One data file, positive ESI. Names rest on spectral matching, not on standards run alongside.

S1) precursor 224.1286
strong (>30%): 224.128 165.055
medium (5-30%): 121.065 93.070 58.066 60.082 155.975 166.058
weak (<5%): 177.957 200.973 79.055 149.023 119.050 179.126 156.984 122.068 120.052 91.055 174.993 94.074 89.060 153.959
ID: Composition C12H18NO3+; not identified further. It comes off at 2.8 min.
Peak assignments: 224.128 precursor; 165.055 C9H9O3+; 121.065 C8H9O+; 93.070 C7H9+; 79.055 C6H7+; 60.082 C3H10N+; 58.066 C3H8N+

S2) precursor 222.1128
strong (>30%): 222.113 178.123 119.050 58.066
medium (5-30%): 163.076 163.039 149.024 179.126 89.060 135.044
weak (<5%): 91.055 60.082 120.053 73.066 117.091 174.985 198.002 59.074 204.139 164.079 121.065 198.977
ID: Composition C12H16NO3+; not identified further. It comes off at 2.8 min.
Peak assignments: 222.113 precursor; 178.123 C11H16NO+; 163.076 C10H11O2+; 163.039 C9H7O3+; 149.024 C8H5O3+; 135.044 C8H7O2+; 119.050 C8H7O+; 117.091 C6H13O2+; 91.055 C7H7+; 73.066 C4H9O+; 60.082 C3H10N+; 58.066 C3H8N+
Chance of each structure for C12H16NO3 [M]+: 0.09 C[N+](C)(C)CC(=O)c1ccc(C(=O)O)cc1 (in silico); 0.07 C[N+](C)(C)C(C(=O)O)C(=O)c1ccccc1 (in silico); 0.84 not listed

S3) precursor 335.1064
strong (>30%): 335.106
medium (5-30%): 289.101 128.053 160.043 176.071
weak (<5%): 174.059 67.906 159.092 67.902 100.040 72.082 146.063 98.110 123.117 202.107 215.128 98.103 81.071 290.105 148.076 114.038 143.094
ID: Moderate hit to Penicillin G, CC1(C)SC2C(NC(=O)Cc3ccccc3)C(=O)N2C1C(=O)O; C16H18N2O4S as [M+H]+. The formula is firmer than the structure. It comes off at 2.8 min.
Peak assignments: 335.106 precursor; 289.101 C15H17N2O2S+; 176.071 C10H10NO2+; 174.059 C7H12NO2S+; 160.043 C6H10NO2S+; 159.092 C10H11N2+; 148.076 C9H10NO+; 146.063 C6H12NOS+; 128.053 C6H10NS+; 100.040 C4H6NO2+

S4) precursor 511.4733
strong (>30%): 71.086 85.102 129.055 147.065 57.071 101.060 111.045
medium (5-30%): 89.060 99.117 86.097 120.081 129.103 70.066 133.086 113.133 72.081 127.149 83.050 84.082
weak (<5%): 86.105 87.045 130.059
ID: Composition C32H63O4+; not identified further. Class: Fatty Acyls. It comes off at 2.9 min.
Peak assignments: 147.065 C6H11O4+; 129.055 C6H9O3+; 127.149 C9H19+; 113.133 C8H17+; 111.045 C6H7O2+; 101.060 C5H9O2+; 99.117 C7H15+; 87.045 C4H7O2+; 85.102 C6H13+; 83.050 C5H7O+; 71.086 C5H11+; 57.071 C4H9+

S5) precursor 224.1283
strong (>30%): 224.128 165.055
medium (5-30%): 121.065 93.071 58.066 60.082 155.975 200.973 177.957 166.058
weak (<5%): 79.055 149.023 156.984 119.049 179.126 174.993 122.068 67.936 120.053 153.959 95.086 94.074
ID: Composition C12H18NO3+; not identified further. It comes off at 2.9 min.
Peak assignments: 224.128 precursor; 165.055 C9H9O3+; 121.065 C8H9O+; 93.071 C7H9+; 79.055 C6H7+; 60.082 C3H10N+; 58.066 C3H8N+

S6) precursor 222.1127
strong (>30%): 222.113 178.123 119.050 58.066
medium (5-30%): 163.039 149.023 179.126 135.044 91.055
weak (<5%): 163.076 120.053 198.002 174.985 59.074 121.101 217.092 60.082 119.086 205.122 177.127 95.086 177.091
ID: Composition C12H16NO3+; not identified further. It comes off at 3.1 min.
Peak assignments: 222.113 precursor; 178.123 C11H16NO+; 163.076 C10H11O2+; 163.039 C9H7O3+; 149.023 C8H5O3+; 135.044 C8H7O2+; 121.101 C9H13+; 119.050 C8H7O+; 91.055 C7H7+; 58.066 C3H8N+
Chance of each structure for C12H16NO3 [M]+: 0.09 C[N+](C)(C)CC(=O)c1ccc(C(=O)O)cc1 (in silico); 0.07 C[N+](C)(C)C(C(=O)O)C(=O)c1ccccc1 (in silico); 0.84 not listed

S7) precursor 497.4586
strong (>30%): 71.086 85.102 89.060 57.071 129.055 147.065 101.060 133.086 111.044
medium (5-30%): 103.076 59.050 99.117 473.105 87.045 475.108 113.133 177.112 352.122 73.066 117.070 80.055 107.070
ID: Composition C31H61O4+; not identified further. Class: Fatty Acyls. It comes off at 3.1 min.
Peak assignments: 147.065 C6H11O4+; 129.055 C6H9O3+; 117.070 C9H9+; 113.133 C8H17+; 111.044 C6H7O2+; 107.070 C4H11O3+; 103.076 C5H11O2+; 101.060 C5H9O2+; 99.117 C7H15+; 87.045 C4H7O2+; 85.102 C6H13+; 73.066 C4H9O+; 71.086 C5H11+; 59.050 C3H7O+; 57.071 C4H9+

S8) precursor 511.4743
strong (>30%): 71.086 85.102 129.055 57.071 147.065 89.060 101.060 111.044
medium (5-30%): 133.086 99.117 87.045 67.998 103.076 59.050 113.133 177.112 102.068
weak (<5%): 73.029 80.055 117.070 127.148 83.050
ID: Composition C32H63O4+; not identified further. Class: Fatty Acyls. It comes off at 3.1 min.
Peak assignments: 147.065 C6H11O4+; 129.055 C6H9O3+; 117.070 C9H9+; 113.133 C8H17+; 111.044 C6H7O2+; 103.076 C5H11O2+; 101.060 C5H9O2+; 99.117 C7H15+; 87.045 C4H7O2+; 85.102 C6H13+; 73.029 C3H5O2+; 71.086 C5H11+; 59.050 C3H7O+; 57.071 C4H9+

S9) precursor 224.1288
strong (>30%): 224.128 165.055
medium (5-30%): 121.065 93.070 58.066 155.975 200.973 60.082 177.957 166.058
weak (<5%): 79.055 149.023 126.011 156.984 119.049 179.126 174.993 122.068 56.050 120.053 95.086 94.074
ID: Composition C12H18NO3+; not identified further. It comes off at 3.1 min.
Peak assignments: 224.128 precursor; 165.055 C9H9O3+; 121.065 C8H9O+; 93.070 C7H9+; 79.055 C6H7+; 60.082 C3H10N+; 58.066 C3H8N+

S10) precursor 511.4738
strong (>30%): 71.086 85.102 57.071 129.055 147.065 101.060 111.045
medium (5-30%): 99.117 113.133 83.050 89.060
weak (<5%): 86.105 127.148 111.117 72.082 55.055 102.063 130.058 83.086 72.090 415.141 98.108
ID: Composition C32H63O4+; not identified further. Class: Fatty Acyls. It comes off at 3.3 min.
Peak assignments: 147.065 C6H11O4+; 129.055 C6H9O3+; 127.148 C9H19+; 113.133 C8H17+; 111.117 C8H15+; 111.045 C6H7O2+; 101.060 C5H9O2+; 99.117 C7H15+; 85.102 C6H13+; 83.050 C5H7O+; 71.086 C5H11+; 57.071 C4H9+

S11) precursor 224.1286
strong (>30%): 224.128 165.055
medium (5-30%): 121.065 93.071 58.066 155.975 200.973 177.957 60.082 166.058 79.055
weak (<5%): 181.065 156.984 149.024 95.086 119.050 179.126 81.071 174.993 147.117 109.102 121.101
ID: Composition C12H18NO3+; not identified further. It comes off at 3.3 min.
Peak assignments: 224.128 precursor; 165.055 C9H9O3+; 121.065 C8H9O+; 95.086 C7H11+; 93.071 C7H9+; 79.055 C6H7+; 60.082 C3H10N+; 58.066 C3H8N+

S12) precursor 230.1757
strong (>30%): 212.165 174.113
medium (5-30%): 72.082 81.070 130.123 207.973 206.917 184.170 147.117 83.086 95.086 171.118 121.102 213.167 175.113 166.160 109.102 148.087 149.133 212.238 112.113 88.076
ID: Composition C12H24NO3+; not identified further. It comes off at 3.3 min.
Peak assignments: 212.165 C12H22NO2+; 184.170 C11H22NO+; 174.113 C8H16NO3+; 166.160 C11H20N+; 149.133 C11H17+; 147.117 C11H15+; 130.123 C7H16NO+; 121.102 C9H13+; 112.113 C7H14N+; 109.102 C8H13+; 95.086 C7H11+; 88.076 C4H10NO+; 83.086 C6H11+; 81.070 C6H9+; 72.082 C4H10N+

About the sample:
Mass spectrometer: Q Exactive Plus
Sample metadata: run type: pooled QC
Title: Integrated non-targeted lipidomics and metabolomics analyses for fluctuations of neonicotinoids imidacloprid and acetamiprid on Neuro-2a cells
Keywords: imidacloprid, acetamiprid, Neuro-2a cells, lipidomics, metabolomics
